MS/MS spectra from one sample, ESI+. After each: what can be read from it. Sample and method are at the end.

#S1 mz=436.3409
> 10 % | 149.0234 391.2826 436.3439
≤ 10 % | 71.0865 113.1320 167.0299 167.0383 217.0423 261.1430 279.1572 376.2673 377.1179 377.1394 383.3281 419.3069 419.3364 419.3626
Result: C26H46NO4+; most likely C26H42O4 as [M+NH4]+. No structure assigned. Likely class: Benzene and substituted derivatives. tR 4.1 min.
Assigned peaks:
113.1320: C8H17+
149.0234: C8H5O3+
279.1572: C16H23O4+
391.2826: C24H39O4+
436.3439: C26H46NO4+ (precursor)

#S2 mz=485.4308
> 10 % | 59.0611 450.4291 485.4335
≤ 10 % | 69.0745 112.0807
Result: The ion is C28H57N2O4+. This ion alone may not settle the call. tR 5.6 min.
Assigned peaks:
59.0611: C2H7N2+
485.4335: C28H57N2O4+ (precursor)

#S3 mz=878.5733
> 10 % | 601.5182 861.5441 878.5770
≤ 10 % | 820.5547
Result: Lipid: PI 36:3 (C45H81O13P, [M+NH4]+). Only the total of carbons and double bonds is known. tR 5.4 min.
Assigned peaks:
601.5182: C39H69O4+
861.5441: C45H82O13P+
878.5770: C45H85NO13P+ (precursor)

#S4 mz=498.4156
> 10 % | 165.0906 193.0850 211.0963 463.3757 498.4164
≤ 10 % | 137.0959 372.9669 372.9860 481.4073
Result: C29H56NO5+; most likely C29H52O5 as [M+NH4]+. No structure assigned. tR 5.5 min.
Assigned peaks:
137.0959: C9H13O+
165.0906: C10H13O2+
193.0850: C11H13O3+
211.0963: C11H15O4+
463.3757: C29H51O4+
498.4164: C29H56NO5+ (precursor)

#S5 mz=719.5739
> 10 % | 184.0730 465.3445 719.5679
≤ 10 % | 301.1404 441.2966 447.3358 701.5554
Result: C39H80N2O7P+; most likely C39H79N2O7P as [M+H]+. No structure assigned. tR 4.9 min.
Assigned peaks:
184.0730: C5H15NO4P+
441.2966: C21H46O7P+
465.3445: C23H50N2O5P+
701.5554: C39H78N2O6P+
719.5679: C39H80N2O7P+ (precursor)

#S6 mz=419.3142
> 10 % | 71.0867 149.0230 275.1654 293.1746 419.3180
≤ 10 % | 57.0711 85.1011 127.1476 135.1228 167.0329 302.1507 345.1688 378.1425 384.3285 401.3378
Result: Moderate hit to Bis(3,5,5-trimethylhexyl) phthalate, CC(CCOC(=O)c1ccccc1C(=O)OCCC(C)CC(C)(C)C)CC(C)(C)C; C26H42O4 as [M+H]+. The formula is firmer than the structure. tR 4.3 min.
Assigned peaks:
85.1011: C6H13+
127.1476: C9H19+
149.0230: C8H5O3+
167.0329: C8H7O4+
275.1654: C17H23O3+
293.1746: C17H25O4+
419.3180: C26H43O4+ (precursor)

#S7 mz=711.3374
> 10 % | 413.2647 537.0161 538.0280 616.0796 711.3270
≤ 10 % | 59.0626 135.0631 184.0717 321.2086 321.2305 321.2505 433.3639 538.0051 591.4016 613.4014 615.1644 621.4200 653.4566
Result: No annotation. tR 3.8 min.

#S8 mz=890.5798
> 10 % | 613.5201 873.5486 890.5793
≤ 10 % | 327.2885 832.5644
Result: Fragments are those of a phosphatidylinositol. Mass fits PI 37:4, C46H81O13P, as [M+NH4]+. Sum composition; the individual chains are not resolved. tR 5.6 min.
Assigned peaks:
613.5201: C40H69O4+
873.5486: C46H82O13P+
890.5793: C46H85NO13P+ (precursor)

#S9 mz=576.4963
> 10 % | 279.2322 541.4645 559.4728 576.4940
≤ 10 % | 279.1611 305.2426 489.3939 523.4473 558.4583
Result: C36H66NO4+; most likely C36H62O4 as [M+NH4]+. No structure assigned. Likely class: Fatty Acyls. tR 3.8 min.
Assigned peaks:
279.2322: C18H31O2+
523.4473: C36H59O2+
559.4728: C36H63O4+
576.4940: C36H66NO4+ (precursor)

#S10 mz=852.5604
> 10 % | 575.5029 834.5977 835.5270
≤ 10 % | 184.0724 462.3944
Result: Lipid: PI 34:2 (C43H79O13P, [M+NH4]+). Sum composition; the individual chains are not resolved. tR 5.3 min.
Assigned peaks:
575.5029: C37H67O4+
835.5270: C43H80O13P+

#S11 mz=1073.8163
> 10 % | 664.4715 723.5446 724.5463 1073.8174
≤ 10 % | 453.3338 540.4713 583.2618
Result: Unknown. tR 5.5 min.

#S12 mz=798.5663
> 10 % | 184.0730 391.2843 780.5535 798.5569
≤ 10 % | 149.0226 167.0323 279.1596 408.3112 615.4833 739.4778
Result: C44H81NO9P+; most likely C44H80NO9P as [M+H]+. No structure assigned. Likely class: Glycerophospholipids. tR 4.5 min.
Assigned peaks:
149.0226: C8H5O3+
184.0730: C5H15NO4P+
391.2843: C24H39O4+
780.5535: C44H79NO8P+
798.5569: C44H81NO9P+ (precursor)

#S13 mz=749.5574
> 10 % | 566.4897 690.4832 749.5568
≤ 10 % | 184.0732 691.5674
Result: C41H79N2NaO6P+; most likely C41H79N2O6P as [M+Na]+. No structure assigned. Likely class: Sphingolipids. tR 5.6 min.
Assigned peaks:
690.4832: C38H70NNaO6P+
749.5568: C41H79N2NaO6P+ (precursor)

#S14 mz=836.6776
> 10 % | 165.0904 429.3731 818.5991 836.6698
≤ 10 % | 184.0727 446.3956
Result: Unassigned. tR 5.3 min.

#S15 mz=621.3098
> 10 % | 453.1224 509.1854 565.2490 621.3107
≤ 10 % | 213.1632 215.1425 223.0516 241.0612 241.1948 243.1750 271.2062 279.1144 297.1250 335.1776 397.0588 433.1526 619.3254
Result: C33H51O7P2+; most likely C33H50O7P2 as [M+H]+. No structure assigned. tR 4.7 min.
Possible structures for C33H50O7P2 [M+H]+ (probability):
CC(C)(C)c1ccc(OP2OCC3(CO2)COP(=O)(Oc2ccc(C(C)(C)C)cc2C(C)(C)C)OC3)c(C(C)(C)C)c1, p=30%
CC(C)(C)c1ccc(OP2(=O)OCC3(CO2)COP(=O)(c2ccc(C(C)(C)C)cc2C(C)(C)C)OC3)c(C(C)(C)C)c1 (in silico), p=4%
other, p=66%
Assigned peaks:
215.1425: C15H19O+
223.0516: C11H12O3P+
271.2062: C19H27O+
279.1144: C15H20O3P+
397.0588: C17H19O7P2+
433.1526: C19H31O7P2+
453.1224: C21H27O7P2+
509.1854: C25H35O7P2+
565.2490: C29H43O7P2+
621.3107: C33H51O7P2+ (precursor)

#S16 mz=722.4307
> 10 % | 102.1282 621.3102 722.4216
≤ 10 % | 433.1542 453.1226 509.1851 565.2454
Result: Unassigned. tR 4.7 min.

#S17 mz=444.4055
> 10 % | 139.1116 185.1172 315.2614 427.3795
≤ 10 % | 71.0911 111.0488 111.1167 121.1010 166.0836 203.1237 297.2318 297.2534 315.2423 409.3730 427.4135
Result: C26H54NO4+; most likely C26H50O4 as [M+NH4]+. No structure assigned. Likely class: Fatty Acyls. tR 5.6 min.
Possible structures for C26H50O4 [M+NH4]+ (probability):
Dioctyl sebacate, CCCCCCCCOC(=O)CCCCCCCCC(=O)OCCCCCCCC, p=30%
bis (2ethylhexyl) sebacate, CCCCC(CC)COC(=O)CCCCCCCCC(=O)OCC(CC)CCCC, p=9%
bis(6-methylheptyl) decanedioate, CC(C)CCCCCOC(=O)CCCCCCCCC(=O)OCCCCCC(C)C, p=7%
other, p=54%
Assigned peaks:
121.1010: C9H13+
139.1116: C9H15O+
185.1172: C10H17O3+
427.3795: C26H51O4+

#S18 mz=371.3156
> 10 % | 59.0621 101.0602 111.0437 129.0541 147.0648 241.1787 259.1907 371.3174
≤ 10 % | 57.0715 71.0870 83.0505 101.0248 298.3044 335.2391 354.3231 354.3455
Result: The ion is C22H43O4+. Likely class: Fatty Acyls. tR 3.7 min.
Assigned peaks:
101.0602: C5H9O2+
111.0437: C6H7O2+
129.0541: C6H9O3+
147.0648: C6H11O4+
241.1787: C14H25O3+
259.1907: C14H27O4+
371.3174: C22H43O4+ (precursor)

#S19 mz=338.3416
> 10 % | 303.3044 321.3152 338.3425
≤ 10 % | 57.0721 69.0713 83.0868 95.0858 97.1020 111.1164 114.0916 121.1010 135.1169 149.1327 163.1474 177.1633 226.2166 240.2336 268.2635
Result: The ion is C22H44NO+. Likely class: Fatty Acyls. tR 4.6 min.
Assigned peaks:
95.0858: C7H11+
97.1020: C7H13+
111.1164: C8H15+
114.0916: C6H12NO+
121.1010: C9H13+
135.1169: C10H15+
149.1327: C11H17+
163.1474: C12H19+
177.1633: C13H21+
226.2166: C14H28NO+
268.2635: C17H34NO+
303.3044: C22H39+
321.3152: C22H41O+
338.3425: C22H44NO+ (precursor)

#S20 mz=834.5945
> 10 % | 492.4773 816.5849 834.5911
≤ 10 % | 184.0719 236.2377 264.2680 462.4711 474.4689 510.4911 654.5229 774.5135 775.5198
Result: The ion is C44H84NO13+. Likely class: Sphingolipids. tR 5.2 min.
Assigned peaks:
236.2377: C16H30N+
264.2680: C18H34N+
474.4689: C32H60NO+
492.4773: C32H62NO2+
816.5849: C44H82NO12+
834.5911: C44H84NO13+ (precursor)

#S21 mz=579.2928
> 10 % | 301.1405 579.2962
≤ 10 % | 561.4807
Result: The ion is C32H44NaO8+. tR 3.4 min.
Assigned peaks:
301.1405: C16H22NaO4+
579.2962: C32H44NaO8+ (precursor)

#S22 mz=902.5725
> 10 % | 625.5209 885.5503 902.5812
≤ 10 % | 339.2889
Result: The ion is C47H85NO13P+. Likely class: Glycerophospholipids. tR 5.5 min.
Assigned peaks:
885.5503: C47H82O13P+
902.5812: C47H85NO13P+ (precursor)

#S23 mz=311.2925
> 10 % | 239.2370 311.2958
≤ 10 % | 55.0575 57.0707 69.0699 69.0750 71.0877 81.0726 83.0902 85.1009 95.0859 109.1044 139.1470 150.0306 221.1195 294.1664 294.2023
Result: The ion is C20H39O2+. Likely class: Fatty Acyls. tR 3.9 min.
Possible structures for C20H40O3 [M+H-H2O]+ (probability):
3-hydroxybutyl hexadecanoate, CCCCCCCCCCCCCCCC(=O)OCCC(C)O, p=8%
2-hydroxybutyl hexadecanoate, CCCCCCCCCCCCCCCC(=O)OCC(O)CC, p=6%
other, p=86%
Assigned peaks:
57.0707: C4H9+
69.0699: C5H9+
85.1009: C6H13+
95.0859: C7H11+
139.1470: C10H19+
239.2370: C16H31O+
311.2958: C20H39O2+ (precursor)

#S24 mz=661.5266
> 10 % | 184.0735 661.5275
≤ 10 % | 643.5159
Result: Level 3: SM 31:1;O2 | C36H73N2O6P | [M+H]+. Only the total of carbons and double bonds is known. tR 4.9 min.
Assigned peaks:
184.0735: C5H15NO4P+
661.5275: C36H74N2O6P+ (precursor)

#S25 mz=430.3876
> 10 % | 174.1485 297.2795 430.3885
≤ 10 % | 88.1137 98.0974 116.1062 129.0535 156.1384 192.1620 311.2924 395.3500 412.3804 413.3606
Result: The ion is C25H52NO4+. tR 4.3 min.
Assigned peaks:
116.1062: C6H14NO+
129.0535: C6H9O3+
156.1384: C9H18NO+
174.1485: C9H20NO2+
297.2795: C19H37O2+
311.2924: C20H39O2+
395.3500: C25H47O3+
413.3606: C25H49O4+
430.3885: C25H52NO4+ (precursor)

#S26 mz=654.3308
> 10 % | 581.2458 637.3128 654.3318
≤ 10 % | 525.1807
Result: Not annotated. tR 3.5 min.

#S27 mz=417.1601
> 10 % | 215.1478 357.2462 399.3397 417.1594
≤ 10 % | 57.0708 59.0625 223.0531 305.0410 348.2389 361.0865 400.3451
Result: Not annotated. tR 5.2 min.

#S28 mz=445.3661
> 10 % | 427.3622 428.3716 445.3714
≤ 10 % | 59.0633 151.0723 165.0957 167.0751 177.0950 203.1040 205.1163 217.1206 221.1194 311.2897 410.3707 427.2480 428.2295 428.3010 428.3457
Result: No annotation. tR 4.5 min.

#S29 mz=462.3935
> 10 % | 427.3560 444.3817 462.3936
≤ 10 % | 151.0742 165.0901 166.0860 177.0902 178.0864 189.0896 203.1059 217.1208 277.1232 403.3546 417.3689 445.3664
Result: Tentative composition C29H52NO3+. tR 4.2 min.
Assigned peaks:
151.0742: C9H11O2+
165.0901: C10H13O2+
166.0860: C9H12NO2+
203.1059: C13H15O2+
427.3560: C29H47O2+
444.3817: C29H50NO2+
445.3664: C29H49O3+
462.3936: C29H52NO3+ (precursor)

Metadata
Run details: material: pooled human plasma standard; run type: standard; method: QTOF positive mode
Title: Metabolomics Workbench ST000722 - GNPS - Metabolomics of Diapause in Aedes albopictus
